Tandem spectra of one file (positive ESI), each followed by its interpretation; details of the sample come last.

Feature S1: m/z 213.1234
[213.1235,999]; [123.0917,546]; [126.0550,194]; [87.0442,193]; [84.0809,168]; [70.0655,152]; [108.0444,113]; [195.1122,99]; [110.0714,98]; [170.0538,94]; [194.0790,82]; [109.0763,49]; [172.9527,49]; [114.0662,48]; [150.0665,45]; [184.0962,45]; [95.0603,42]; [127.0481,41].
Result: Ion formula C10H17N2O3+; adduct and structure open. Confidence 0.98. RT 0.3 min.
Peak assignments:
213.1235 = C10H17N2O3+ precursor
195.1122 = C10H15N2O2+ loss of H2O
184.0962 = C9H14NO3+ loss of CH3N
126.0550 = C6H8NO2+ loss of C4H9NO
123.0917 = C7H11N2+ loss of C3H6O3
109.0763 = C6H9N2+
108.0444 = C6H6NO+
95.0603 = C5H7N2+
87.0442 = C4H7O2+
84.0809 = C5H10N+
70.0655 = C4H8N+

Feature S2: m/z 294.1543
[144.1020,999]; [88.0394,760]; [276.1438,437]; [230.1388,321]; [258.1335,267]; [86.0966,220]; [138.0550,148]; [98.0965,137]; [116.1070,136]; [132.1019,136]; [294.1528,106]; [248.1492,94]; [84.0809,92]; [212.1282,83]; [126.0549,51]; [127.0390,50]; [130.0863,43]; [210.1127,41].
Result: Likely formula C12H23NO7 ([M+H]+, ion C12H24NO7+). Class: Carboxylic acids and derivatives. Confidence 0.99. RT 0.4 min.
Peak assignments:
294.1528 = C12H24NO7+ precursor
276.1438 = C12H22NO6+ loss of H2O
258.1335 = C12H20NO5+ loss of 2 H2O
248.1492 = C11H22NO5+ loss of CH2O2
230.1388 = C11H20NO4+ loss of CH2O2 + H2O
212.1282 = C11H18NO3+ loss of CH6O4
210.1127 = C11H16NO3+ loss of CH8O4
144.1020 = C7H14NO2+
138.0550 = C7H8NO2+
132.1019 = C6H14NO2+
130.0863 = C6H12NO2+
127.0390 = C6H7O3+
126.0549 = C6H8NO2+
116.1070 = C6H14NO+
98.0965 = C6H12N+
88.0394 = C3H6NO2+
86.0966 = C5H12N+
84.0809 = C5H10N+

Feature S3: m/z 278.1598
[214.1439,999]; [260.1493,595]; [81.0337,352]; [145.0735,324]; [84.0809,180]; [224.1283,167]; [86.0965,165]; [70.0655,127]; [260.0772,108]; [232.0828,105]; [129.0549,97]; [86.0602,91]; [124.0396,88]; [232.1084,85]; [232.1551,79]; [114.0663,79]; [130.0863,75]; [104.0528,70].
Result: Likely formula C12H23NO6 ([M+H]+, ion C12H24NO6+). Confidence 0.97. RT 0.4 min.
Peak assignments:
260.1493 = C12H22NO5+ loss of H2O
232.1551 = C11H22NO4+ loss of CH2O2
224.1283 = C12H18NO3+ loss of 3 H2O
214.1439 = C11H20NO3+ loss of CH2O2 + H2O
130.0863 = C6H12NO2+
129.0549 = C6H9O3+
124.0396 = C6H6NO2+
86.0965 = C5H12N+
86.0602 = C4H8NO+
84.0809 = C5H10N+
81.0337 = C5H5O+
70.0655 = C4H8N+

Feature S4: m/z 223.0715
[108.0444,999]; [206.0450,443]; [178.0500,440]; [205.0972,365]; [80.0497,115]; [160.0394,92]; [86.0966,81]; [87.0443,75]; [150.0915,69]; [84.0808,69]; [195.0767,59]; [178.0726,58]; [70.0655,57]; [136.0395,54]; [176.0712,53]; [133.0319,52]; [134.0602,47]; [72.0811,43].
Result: Ion formula C10H11N2O4+; adduct and structure open. Confidence 0.95. RT 0.4 min.
Peak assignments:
206.0450 = C10H8NO4+ loss of NH3
195.0767 = C9H11N2O3+ loss of CO
178.0500 = C9H8NO3+ loss of CH3NO
160.0394 = C9H6NO2+ loss of CH5NO2
136.0395 = C7H6NO2+ loss of C3H5NO2
134.0602 = C8H8NO+ loss of C2H3NO3
108.0444 = C6H6NO+
87.0443 = C4H7O2+
80.0497 = C5H6N+
70.0655 = C4H8N+

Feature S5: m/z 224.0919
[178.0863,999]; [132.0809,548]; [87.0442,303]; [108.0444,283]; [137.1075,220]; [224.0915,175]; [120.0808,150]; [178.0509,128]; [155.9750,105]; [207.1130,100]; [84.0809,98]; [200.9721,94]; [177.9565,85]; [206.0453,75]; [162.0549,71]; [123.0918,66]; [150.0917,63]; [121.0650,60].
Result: Likely formula C11H13NO4 ([M+H]+, ion C11H14NO4+). Confidence 0.97. RT 0.5 min.
Peak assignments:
224.0915 = C11H14NO4+ precursor
178.0863 = C10H12NO2+ loss of CH2O2
178.0509 = C9H8NO3+ loss of C2H6O
162.0549 = C9H8NO2+ loss of C2H6O2
150.0917 = C9H12NO+ loss of C2H2O3
132.0809 = C9H10N+ loss of C2H4O4
121.0650 = C8H9O+
120.0808 = C8H10N+
108.0444 = C6H6NO+
87.0442 = C4H7O2+
84.0809 = C5H10N+

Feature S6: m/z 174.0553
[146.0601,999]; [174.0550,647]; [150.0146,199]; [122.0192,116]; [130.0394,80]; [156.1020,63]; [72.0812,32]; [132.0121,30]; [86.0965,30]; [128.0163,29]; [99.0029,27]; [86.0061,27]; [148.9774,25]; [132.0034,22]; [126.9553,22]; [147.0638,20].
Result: Likely formula C10H7NO2 ([M+H]+, ion C10H8NO2+). Confidence 0.96. RT 1.1 min.
Peak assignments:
174.0550 = C10H8NO2+ precursor
146.0601 = C9H8NO+ loss of CO
Candidates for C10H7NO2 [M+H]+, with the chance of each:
0.36 2-quinolinecarboxylic acid, O=C(O)c1ccc2ccccc2n1
0.64 none of these

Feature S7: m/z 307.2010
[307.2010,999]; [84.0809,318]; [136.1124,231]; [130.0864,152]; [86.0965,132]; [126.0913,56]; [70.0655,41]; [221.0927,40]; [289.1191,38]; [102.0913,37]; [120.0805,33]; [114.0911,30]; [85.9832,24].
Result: Likely formula C17H26N2O3 ([M+H]+, ion C17H27N2O3+). Confidence 0.77. RT 1.2 min.
Peak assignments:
307.2010 = C17H27N2O3+ precursor
221.0927 = C11H13N2O3+ loss of C6H14
136.1124 = C9H14N+
130.0864 = C6H12NO2+
126.0913 = C7H12NO+
120.0805 = C8H10N+
114.0911 = C6H12NO+
102.0913 = C5H12NO+
86.0965 = C5H12N+
84.0809 = C5H10N+
70.0655 = C4H8N+
Candidates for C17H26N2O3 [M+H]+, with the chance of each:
0.15 CC(=O)NC(CCCCNCCCc1ccccc1)C(=O)O (in silico)
0.85 none of these

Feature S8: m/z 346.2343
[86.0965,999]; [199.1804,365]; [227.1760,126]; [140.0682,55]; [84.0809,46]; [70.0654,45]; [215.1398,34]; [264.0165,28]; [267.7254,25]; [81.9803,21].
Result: Likely formula C16H31N3O5 ([M+H]+, ion C16H32N3O5+). Class: Polypeptides. Confidence 0.98. RT 1.5 min.
Peak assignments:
227.1760 = C12H23N2O2+
199.1804 = C11H23N2O+
86.0965 = C5H12N+
84.0809 = C5H10N+
70.0654 = C4H8N+

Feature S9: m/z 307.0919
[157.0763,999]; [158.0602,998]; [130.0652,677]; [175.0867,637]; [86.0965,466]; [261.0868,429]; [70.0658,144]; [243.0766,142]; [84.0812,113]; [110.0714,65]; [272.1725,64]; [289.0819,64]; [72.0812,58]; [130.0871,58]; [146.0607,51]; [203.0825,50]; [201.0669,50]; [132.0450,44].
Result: Likely formula C14H14N2O6 ([M+H]+, ion C14H15N2O6+). Confidence 0.76. RT 1.9 min.
Peak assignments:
289.0819 = C14H13N2O5+ loss of H2O
261.0868 = C13H13N2O4+ loss of CH2O2
243.0766 = C13H11N2O3+ loss of CH2O2 + H2O
203.0825 = C11H11N2O2+
201.0669 = C11H9N2O2+
175.0867 = C10H11N2O+
158.0602 = C10H8NO+
157.0763 = C10H9N2+
146.0607 = C9H8NO+
132.0450 = C8H6NO+
130.0652 = C9H8N+
84.0812 = C5H10N+
72.0812 = C4H10N+
70.0658 = C4H8N+

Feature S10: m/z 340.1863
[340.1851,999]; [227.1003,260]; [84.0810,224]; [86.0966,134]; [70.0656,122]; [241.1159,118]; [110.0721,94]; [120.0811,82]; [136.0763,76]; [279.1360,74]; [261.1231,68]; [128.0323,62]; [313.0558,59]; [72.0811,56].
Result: Likely formula C14H27N3O5 ([M+Na]+, ion C14H27N3NaO5+). Confidence 0.91. RT 2.1 min.
Peak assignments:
340.1851 = C14H27N3NaO5+ precursor
241.1159 = C9H18N2NaO4+ loss of C5H9NO
227.1003 = C8H16N2NaO4+
136.0763 = C8H10NO+
128.0323 = C3H7NNaO3+
120.0811 = C8H10N+
110.0721 = C5H8N3+
86.0966 = C5H12N+
84.0810 = C5H10N+
72.0811 = C4H10N+
70.0656 = C4H8N+

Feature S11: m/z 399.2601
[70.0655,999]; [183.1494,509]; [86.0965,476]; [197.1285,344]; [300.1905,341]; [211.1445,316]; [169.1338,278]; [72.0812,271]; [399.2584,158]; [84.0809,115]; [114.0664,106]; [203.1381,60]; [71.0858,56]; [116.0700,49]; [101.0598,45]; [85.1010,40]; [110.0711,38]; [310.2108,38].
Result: Likely formula C19H34N4O5 ([M+H]+, ion C19H35N4O5+). Class: Polypeptides. Confidence 0.99. RT 2.1 min.
Peak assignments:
399.2584 = C19H35N4O5+ precursor
300.1905 = C14H26N3O4+ loss of C5H9NO
211.1445 = C11H19N2O2+
203.1381 = C9H19N2O3+
197.1285 = C10H17N2O2+
183.1494 = C10H19N2O+
169.1338 = C9H17N2O+
116.0700 = C5H10NO2+
114.0664 = C4H8N3O+
101.0598 = C5H9O2+
86.0965 = C5H12N+
84.0809 = C5H10N+
72.0812 = C4H10N+
71.0858 = C5H11+
70.0655 = C4H8N+

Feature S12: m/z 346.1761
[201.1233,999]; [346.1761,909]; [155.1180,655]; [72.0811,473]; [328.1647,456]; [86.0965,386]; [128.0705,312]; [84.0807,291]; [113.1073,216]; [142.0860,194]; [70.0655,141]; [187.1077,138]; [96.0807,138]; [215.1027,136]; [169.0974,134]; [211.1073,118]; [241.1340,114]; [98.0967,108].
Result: Ion formula probably C18H24N3O4+. Confidence 0.70. RT 2.3 min.
Peak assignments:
346.1761 = C18H24N3O4+ precursor
328.1647 = C18H22N3O3+ loss of H2O
241.1340 = C15H17N2O+
215.1027 = C9H15N2O4+
211.1073 = C10H15N2O3+
201.1233 = C9H17N2O3+
187.1077 = C8H15N2O3+
169.0974 = C8H13N2O2+
155.1180 = C8H15N2O+
142.0860 = C7H12NO2+
128.0705 = C6H10NO2+
113.1073 = C6H13N2+
98.0967 = C6H12N+
96.0807 = C6H10N+
86.0965 = C5H12N+
84.0807 = C5H10N+
72.0811 = C4H10N+
70.0655 = C4H8N+
Candidates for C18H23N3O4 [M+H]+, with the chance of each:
0.16 CC(=O)NC(CCCCNCC(=O)c1c[nH]c2ccccc12)C(=O)O (in silico)
0.84 none of these
